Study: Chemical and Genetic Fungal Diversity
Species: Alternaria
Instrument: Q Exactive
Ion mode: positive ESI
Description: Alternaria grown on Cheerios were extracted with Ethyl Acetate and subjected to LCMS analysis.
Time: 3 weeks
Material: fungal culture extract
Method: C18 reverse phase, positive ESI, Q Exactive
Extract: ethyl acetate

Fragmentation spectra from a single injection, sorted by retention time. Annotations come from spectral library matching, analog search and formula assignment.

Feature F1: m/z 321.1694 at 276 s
121.1011[30] | 123.0439[51] = C7H7O2+ | 141.0545[29] = C7H9O3+ | 163.1115[94] = C11H15O+ | 181.1221[51] = C11H17O2+ | 257.1534[33] = C17H21O2+ | 267.1377[57] = C18H19O2+ | 285.1482[73] = C18H21O3+ | 303.1587[84] = C18H23O4+ | 321.1691[100] = C18H25O5+ (precursor)
Result: The ion is C18H25O5+.

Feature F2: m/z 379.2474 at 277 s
95.0490[61] = C6H7O+ | 109.1011[49] = C8H13+ | 119.0854[38] = C9H11+ | 121.1011[60] | 123.0439[90] = C7H7O2+ | 155.0701[56] = C8H11O3+ | 187.1480[42] = C14H19+ | 189.1636[99] = C14H21+ | 343.2261[100] = C22H31O3+ | 361.2376[74] = C22H33O4+
Result: The ion is C22H35O5+. Likely class: Prenol lipids.

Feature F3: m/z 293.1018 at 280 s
201.0910[7] = C13H13O2+ | 211.0752[4] = C14H11O2+ | 213.0909[6] = C14H13O2+ | 229.0858[22] = C14H13O3+ | 231.1015[5] = C14H15O3+ | 239.0701[8] = C15H11O3+ | 257.0806[100] = C15H13O4+ | 258.0842[8] | 275.0913[29] = C15H15O5+ | 293.0994[5] = C15H17O6+ (precursor)
Result: [M+H]+ of Altenuene (C15H16O6); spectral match. COc1cc(O)c2c(c1)C1=CC(O)C(O)CC1(C)OC2=O

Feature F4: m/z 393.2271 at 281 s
85.0284[66] = C4H5O2+ | 109.1011[53] = C8H13+ | 119.0854[48] = C9H11+ | 145.1010[69] = C11H13+ | 187.1481[59] = C14H19+ | 287.2001[65] = C19H27O2+ | 343.1900[59] = C21H27O4+ | 374.2680[54] | 375.2166[62] = C22H31O5+ | 393.2255[100] = C22H33O6+ (precursor)
Result: The ion is C22H33O6+.

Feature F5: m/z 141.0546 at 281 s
55.0181[10] = C3H3O+ | 67.0543[4] = C5H7+ | 95.0491[17] = C6H7O+ | 95.0856[1] | 96.0525[1] | 97.0284[1] = C5H5O2+ | 100.0393[1] | 123.0440[17] = C7H7O2+ | 124.0474[1] | 141.0545[100] = C7H9O3+ (precursor)
Result: The ion is C7H9O3+.

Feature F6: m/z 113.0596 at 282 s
67.0544[4] = C5H7+ | 68.0496[5] | 69.0336[65] = C4H5O+ | 69.0699[4] = C5H9+ | 70.0288[7] | 70.0652[4] | 79.0542[5] | 96.0079[4] | 96.0808[10] | 113.0597[100] = C6H9O2+ (precursor)
Result: The ion is C6H9O2+.
Ranked candidates for C6H10O3 [M+H-H2O]+: (Hydroxyethyl)methacrylate, C=C(C)C(=O)OCCO (0.39) | other (0.61)

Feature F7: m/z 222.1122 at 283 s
110.0600[32] = C6H8NO+ | 119.0855[35] = C9H11+ | 133.1011[32] = C10H13+ | 138.0549[51] = C7H8NO2+ | 147.1167[54] = C11H15+ | 149.0232[63] = C8H5O3+ | 178.1225[36] = C11H16NO+ | 194.1175[42] = C11H16NO2+ | 205.0859[34] = C12H13O3+ | 222.1123[100] = C12H16NO3+ (precursor)
Result: The ion is C12H16NO3+.
Ranked candidates: Metaxalone, Cc1cc(C)cc(OCC2CN=C(O)O2)c1 as [M+H]+ (0.16) | CC1(C)CC(=O)c2cc(C=O)ccc2O1 as [M+NH4]+ (0.04) | other (0.80)

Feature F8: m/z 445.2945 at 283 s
123.0803[5] = C8H11O+ | 269.1897[8] = C19H25O+ | 313.2159[22] = C21H29O2+ | 341.2107[7] = C22H29O3+ | 391.2625[15] = C27H35O2+ | 409.2731[100] = C27H37O3+ | 410.2766[20] | 427.0588[11] | 427.2836[27] = C27H39O4+ | 445.2942[40] = C27H41O5+ (precursor)
Result: The ion is C27H41O5+.

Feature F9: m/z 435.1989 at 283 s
287.1613[5] = C16H24NaO3+ | 355.1874[11] = C20H28NaO4+ | 371.1819[7] = C20H28NaO5+ | 398.2041[4] | 399.1766[51] | 400.1802[8] | 403.2094[5] | 416.1662[4] | 417.1874[100] = C21H30NaO7+ | 418.1905[15]
Result: Ion C21H32NaO8+, likely [M+Na]+ of C21H32O8; structure open.

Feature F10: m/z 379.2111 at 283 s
109.1012[61] = C8H13+ | 119.0855[91] = C9H11+ | 123.0440[71] = C7H7O2+ | 133.1011[57] = C10H13+ | 145.1011[61] = C11H13+ | 189.1637[59] = C14H21+ | 221.1534[72] = C14H21O2+ | 325.1801[71] = C21H25O3+ | 343.1894[100] = C21H27O4+ | 361.1998[65] = C21H29O5+
Result: The ion is C21H31O6+.

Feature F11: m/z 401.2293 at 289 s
177.0520[5] = C8H10NaO3+ | 247.1666[65] = C14H24NaO2+ | 248.1700[6] | 401.2292[100] = C22H34NaO5+ (precursor)
Result: Ion C22H34NaO5+, likely [M+Na]+ of C22H34O5; structure open. Likely class: Prenol lipids.
Ranked candidates for C22H34O5 [M+Na]+: Tricycloalternarene 7b, COC1CCC2=C(CC3C(C(C)CCC(O)C(C)(C)O)=CCC3(C)O2)C1=O (0.09) | Tricycloalternarene 7a, COC1CCC(=O)C2=C1OC1(C)CC=C(C(C)CCC(O)C(C)(C)O)C1C2 (0.07) | other (0.84)

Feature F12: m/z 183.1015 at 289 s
123.0439[18] = C7H7O2+ | 125.0597[3] = C7H9O2+ | 139.0753[4] = C8H11O2+ | 141.0545[100] = C7H9O3+ | 142.0582[5] | 165.0909[17] = C10H13O2+ | 183.1015[54] = C10H15O3+ (precursor)
Result: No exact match. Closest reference: 2-Methyl-5-(prop-1-en-2-yl)cyclohex-3-enone, C=C(C)C1C=CC(C)C(=O)C1 ([M+H]+ 151.1117), shifted by +31.9898 (+O2). Likely C10H14O3, observed as [M+H]+. Likely change: two more oxygens. Treat the relationship as a lead only.

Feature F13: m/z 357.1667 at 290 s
177.0520[48] = C8H10NaO3+ | 178.0555[3] | 203.1041[37] = C11H16NaO2+ | 204.1078[2] | 257.0446[2] | 357.1665[100] = C19H26NaO5+ (precursor)
Result: Ion C19H26NaO5+, likely [M+Na]+ of C19H26O5; structure open.

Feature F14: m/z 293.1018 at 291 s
201.0908[7] = C13H13O2+ | 211.0754[4] = C14H11O2+ | 213.0909[6] = C14H13O2+ | 229.0857[22] = C14H13O3+ | 231.1013[5] = C14H15O3+ | 239.0699[8] = C15H11O3+ | 257.0805[100] = C15H13O4+ | 258.0837[8] | 275.0912[31] = C15H15O5+ | 293.1010[4] = C15H17O6+ (precursor)
Result: Neutral formula C15H16O6 ([M+H]+); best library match Altenuene, SMILES COc1cc(O)c2c(c1)C1=CC(O)C(O)CC1(C)OC2=O. Class: Organoheterocyclic compounds / Benzopyrans.

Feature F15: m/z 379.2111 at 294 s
87.0441[63] = C4H7O2+ | 109.1011[62] = C8H13+ | 119.0855[100] = C9H11+ | 123.0440[75] = C7H7O2+ | 147.1167[67] = C11H15+ | 189.1637[69] = C14H21+ | 221.1534[87] = C14H21O2+ | 343.1889[80] | 343.2266[81] | 379.2104[67] = C21H31O6+ (precursor)
Result: The ion is C21H31O6+.
Ranked candidates for C21H30O6 [M+H]+: Tricycloalterfurene F, CC(=CC1CC2(C)OC3=C(CC2O1)C(=O)C(O)CC3)CCCC(C)C(=O)O (0.07) | Tricycloalterfurene E, CC(=CC1CC2(C)OC3=C(CC2O1)C(=O)CCC3O)CCCC(C)C(=O)O (0.03) | other (0.90)

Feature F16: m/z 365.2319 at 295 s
81.0698[75] = C6H9+ | 95.0855[51] = C7H11+ | 107.0854[41] = C8H11+ | 109.1011[73] = C8H13+ | 119.0855[49] = C9H11+ | 189.1637[49] = C14H21+ | 311.1999[40] = C21H27O2+ | 329.2104[100] = C21H29O3+ | 347.2208[86] = C21H31O4+ | 365.2317[79] = C21H33O5+ (precursor)
Result: Ion C21H33O5+, likely [M+H]+ of C21H32O5; structure open. Likely class: Prenol lipids.

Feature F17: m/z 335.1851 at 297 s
95.0490[57] = C6H7O+ | 123.0439[86] = C7H7O2+ | 163.1115[92] = C11H15O+ | 181.1222[58] = C11H17O2+ | 257.0806[54] | 257.1533[51] = C17H21O2+ | 267.1377[62] = C18H19O2+ | 285.1481[64] = C18H21O3+ | 317.1738[54] = C19H25O4+ | 335.1846[100] = C19H27O5+ (precursor)
Result: The ion is C19H27O5+.

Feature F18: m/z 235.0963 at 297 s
161.0959[18] = C11H13O+ | 174.0674[11] = C11H10O2+• | 175.0752[34] = C11H11O2+ | 179.0701[27] = C10H11O3+ | 185.0596[17] = C12H9O2+ | 189.0909[35] = C12H13O2+ | 191.0701[19] = C11H11O3+ | 217.0857[100] = C13H13O3+ | 217.1576[9] | 235.0959[57] = C13H15O4+ (precursor)
Result: Ion C13H15O4+, likely [M+H]+ of C13H14O4; structure open.

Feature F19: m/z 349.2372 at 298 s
81.0699[42] = C6H9+ | 95.0855[30] = C7H11+ | 109.1011[41] = C8H13+ | 123.0440[40] = C7H7O2+ | 209.1899[28] = C14H25O+ | 221.1168[43] = C13H17O3+ | 313.2154[34] = C21H29O2+ | 317.0804[35] | 331.2260[47] = C21H31O3+ | 349.2365[100] = C21H33O4+ (precursor)
Result: The ion is C21H33O4+.

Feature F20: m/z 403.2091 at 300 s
81.0699[2] = C6H9+ | 121.1012[2] | 247.1669[9] = C14H24NaO2+ | 248.1701[15] | 249.1728[2] | 367.1875[30] | 368.1909[5] | 385.1980[39] = C21H30NaO5+ | 386.2007[6] | 403.2069[100] = C21H32NaO6+ (precursor)
Result: Ion C21H32NaO6+, likely [M+Na]+ of C21H32O6; structure open.

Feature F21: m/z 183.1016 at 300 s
111.0440[5] | 123.0439[20] = C7H7O2+ | 123.0803[4] = C8H11O+ | 125.0596[15] = C7H9O2+ | 139.0753[17] = C8H11O2+ | 141.0545[100] = C7H9O3+ | 142.0581[4] | 165.0909[18] = C10H13O2+ | 167.0702[9] | 183.1015[96] = C10H15O3+ (precursor)
Result: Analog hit: 2-Methyl-5-(prop-1-en-2-yl)cyclohex-3-enone | C=C(C)C1C=CC(C)C(=O)C1 | [M+H]+ | delta +31.9898 | +O2. Ion C10H15O3+, neutral C10H14O3. The formula is firmer than the structure.

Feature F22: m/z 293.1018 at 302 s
201.0909[7] = C13H13O2+ | 213.0909[5] = C14H13O2+ | 229.0858[22] = C14H13O3+ | 231.1014[5] = C14H15O3+ | 239.0700[8] = C15H11O3+ | 257.0806[100] = C15H13O4+ | 258.0840[8] | 275.0913[31] = C15H15O5+ | 275.2000[6] | 293.1048[6] = C15H17O6+ (precursor)
Result: Level 2: Altenuene | C15H16O6 | [M+H]+ | c1c(OC)cc2c(c1O)C(=O)OC1(C)CC(O)C(O)C=C21

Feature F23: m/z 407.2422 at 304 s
109.1011[58] = C8H13+ | 119.0855[23] = C9H11+ | 123.0440[32] = C7H7O2+ | 147.1167[24] = C11H15+ | 187.1481[21] = C14H19+ | 189.1637[37] = C14H21+ | 311.2001[32] = C21H27O2+ | 329.2108[100] = C21H29O3+ | 390.0971[31] | 407.2464[26] = C23H35O6+ (precursor)
Result: Ion C23H35O6+, likely [M+H]+ of C23H34O6; structure open. Likely class: Prenol lipids.

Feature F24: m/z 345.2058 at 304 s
87.0440[32] = C4H7O2+ | 109.1011[33] = C8H13+ | 145.1010[49] = C11H13+ | 187.1480[84] = C14H19+ | 271.1326[35] = C17H19O3+ | 280.2632[51] | 289.1431[46] = C17H21O4+ | 309.1844[50] = C21H25O2+ | 327.1950[60] = C21H27O3+ | 345.2047[100] = C21H29O4+ (precursor)
Result: The ion is C21H29O4+.

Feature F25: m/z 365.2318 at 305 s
81.0699[32] = C6H9+ | 95.0855[28] = C7H11+ | 109.1012[37] = C8H13+ | 119.0854[33] = C9H11+ | 121.1011[27] | 123.0440[39] = C7H7O2+ | 189.1637[33] = C14H21+ | 329.2105[51] = C21H29O3+ | 347.2211[53] = C21H31O4+ | 365.2316[100] = C21H33O5+ (precursor)
Result: The ion is C21H33O5+.

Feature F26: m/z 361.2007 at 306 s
123.0439[47] = C7H7O2+ | 145.1010[60] = C11H13+ | 147.1167[43] = C11H15+ | 159.1166[32] = C12H15+ | 185.1323[28] = C14H17+ | 187.1480[45] = C14H19+ | 203.1429[38] = C14H19O+ | 325.1795[29] = C21H25O3+ | 343.1891[62] = C21H27O4+ | 361.1997[100] = C21H29O5+ (precursor)
Result: The ion is C21H29O5+.

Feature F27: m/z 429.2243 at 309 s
113.0960[7] = C7H13O+ | 221.1534[12] = C14H21O2+ | 229.1573[8] | 231.1742[10] = C16H23O+ | 269.1897[7] = C19H25O+ | 289.1772[58] = C16H26NaO3+ | 315.2314[7] = C21H31O2+ | 411.2888[33] | 412.2912[7] | 429.2249[100] = C23H34NaO6+ (precursor)
Result: Ion C23H34NaO6+, likely [M+Na]+ of C23H34O6; structure open.

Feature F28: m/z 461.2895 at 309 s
85.0647[59] = C5H9O+ | 95.0491[18] = C6H7O+ | 113.0596[67] = C6H9O2+ | 283.1691[49] = C19H23O2+ | 385.2368[25] = C24H33O4+ | 407.2574[44] = C27H35O3+ | 425.2680[100] = C27H37O4+ | 426.2716[18] | 443.2785[94] = C27H39O5+ | 461.2891[50] = C27H41O6+ (precursor)
Result: The ion is C27H41O6+.

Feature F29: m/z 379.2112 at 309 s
109.1011[40] = C8H13+ | 119.0854[72] = C9H11+ | 133.1011[46] = C10H13+ | 145.1010[47] = C11H13+ | 147.1167[57] = C11H15+ | 175.1480[38] = C13H19+ | 203.1431[41] = C14H19O+ | 221.1533[100] = C14H21O2+ | 343.1892[53] = C21H27O4+ | 361.1996[47] = C21H29O5+
Result: The ion is C21H31O6+.
Ranked candidates for C21H30O6 [M+H]+: Tricycloalterfurene F, CC(=CC1CC2(C)OC3=C(CC2O1)C(=O)C(O)CC3)CCCC(C)C(=O)O (0.07) | Tricycloalterfurene E, CC(=CC1CC2(C)OC3=C(CC2O1)C(=O)CCC3O)CCCC(C)C(=O)O (0.03) | other (0.90)

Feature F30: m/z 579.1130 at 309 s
191.0702[22] = C11H11O3+ | 219.0651[69] = C12H11O4+ | 273.0750[31] = C15H13O5+ | 315.0505[20] = C16H11O7+ | 325.0343[20] = C17H9O7+ | 497.0863[26] = C28H17O9+ | 499.1024[25] = C28H19O9+ | 543.0917[52] = C29H19O11+ | 561.1004[17] | 579.1136[100] = C29H23O13+ (precursor)
Result: The ion is C29H23O13+.

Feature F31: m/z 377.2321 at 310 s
85.0284[72] = C4H5O2+ | 109.1012[34] = C8H13+ | 119.0855[60] = C9H11+ | 123.0439[33] = C7H7O2+ | 145.1011[83] = C11H13+ | 147.1167[46] = C11H15+ | 159.1167[50] = C12H15+ | 187.1480[100] = C14H19+ | 201.1637[94] = C15H21+ | 377.2341[42] = C22H33O5+ (precursor)
Result: The ion is C22H33O5+.

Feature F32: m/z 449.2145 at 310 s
355.1875[18] = C20H28NaO4+ | 371.1823[12] = C20H28NaO5+ | 392.0659[25] | 393.0690[32] | 399.1770[100] | 400.1805[13] | 412.2919[15] | 417.1877[60] = C21H30NaO7+ | 431.1956[57] | 449.2108[31] = C22H34NaO8+ (precursor)
Result: Ion C22H34NaO8+, likely [M+Na]+ of C22H34O8; structure open.

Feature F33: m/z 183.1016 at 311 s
111.0440[7] = C6H7O2+ | 123.0440[18] = C7H7O2+ | 123.0803[6] = C8H11O+ | 125.0597[21] = C7H9O2+ | 139.0753[24] = C8H11O2+ | 141.0545[54] = C7H9O3+ | 165.0909[15] = C10H13O2+ | 166.0852[5] | 167.0702[13] = C9H11O3+ | 183.1015[100] = C10H15O3+ (precursor)
Result: Ion C10H15O3+, likely [M+H]+ of C10H14O3; structure open.

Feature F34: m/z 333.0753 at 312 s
263.0701[3] = C17H11O3+ | 287.0700[2] | 289.0493[40] | 290.0527[3] | 305.0804[20] = C19H13O4+ | 306.0838[2] | 333.0753[100] = C20H13O5+ (precursor)
Result: The ion is C20H13O5+.

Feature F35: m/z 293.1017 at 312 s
201.0909[7] = C13H13O2+ | 211.0752[4] = C14H11O2+ | 213.0908[5] = C14H13O2+ | 229.0857[23] = C14H13O3+ | 231.1012[5] = C14H15O3+ | 239.0699[8] = C15H11O3+ | 257.0806[100] = C15H13O4+ | 258.0840[8] | 275.0912[32] = C15H15O5+ | 293.1021[4] = C15H17O6+ (precursor)
Result: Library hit: Altenuene; C15H16O6; [M+H]+; COc1cc(O)c2c(c1)C1=CC(O)C(O)CC1(C)OC2=O. Belongs to Organoheterocyclic compounds > Benzopyrans.

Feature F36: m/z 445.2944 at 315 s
85.0648[9] = C5H9O+ | 267.1742[12] = C19H23O+ | 313.2158[21] = C21H29O2+ | 391.2625[19] = C27H35O2+ | 408.2610[12] | 409.2730[100] = C27H37O3+ | 410.2766[17] | 427.2835[49] = C27H39O4+ | 428.2869[8] | 445.2943[52] = C27H41O5+ (precursor)
Result: The ion is C27H41O5+.

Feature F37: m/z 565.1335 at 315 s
243.0651[30] = C14H11O4+ | 271.0598[11] = C15H11O5+ | 272.0674[14] = C15H12O5+• | 273.0754[13] = C15H13O5+ | 455.1120[8] = C27H19O7+ | 485.1230[100] = C28H21O8+ | 486.1279[16] | 501.1185[9] = C28H21O9+ | 529.1133[45] = C29H21O10+ | 547.1229[8] = C29H23O11+
Result: Ion C29H25O12+, likely [M+H]+ of C29H24O12; structure open.
Ranked candidates for C29H24O12 [M+H]+: COc1cc(O)c(C(=O)O)c(-c2c(C)cc(O)c(O)c2-c2c(O)c(O)cc(C)c2-c2cc(O)cc(O)c2C(=O)O)c1 (in silico) (0.13) | other (0.87)

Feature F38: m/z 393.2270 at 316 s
85.0284[45] = C4H5O2+ | 101.0597[48] = C5H9O2+ | 109.1012[100] = C8H13+ | 119.0855[58] = C9H11+ | 129.0546[41] = C6H9O3+ | 145.1011[52] = C11H13+ | 149.0233[43] = C8H5O3+ | 187.1480[54] = C14H19+ | 329.2107[66] = C21H29O3+ | 393.2252[65] = C22H33O6+ (precursor)
Result: The ion is C22H33O6+.
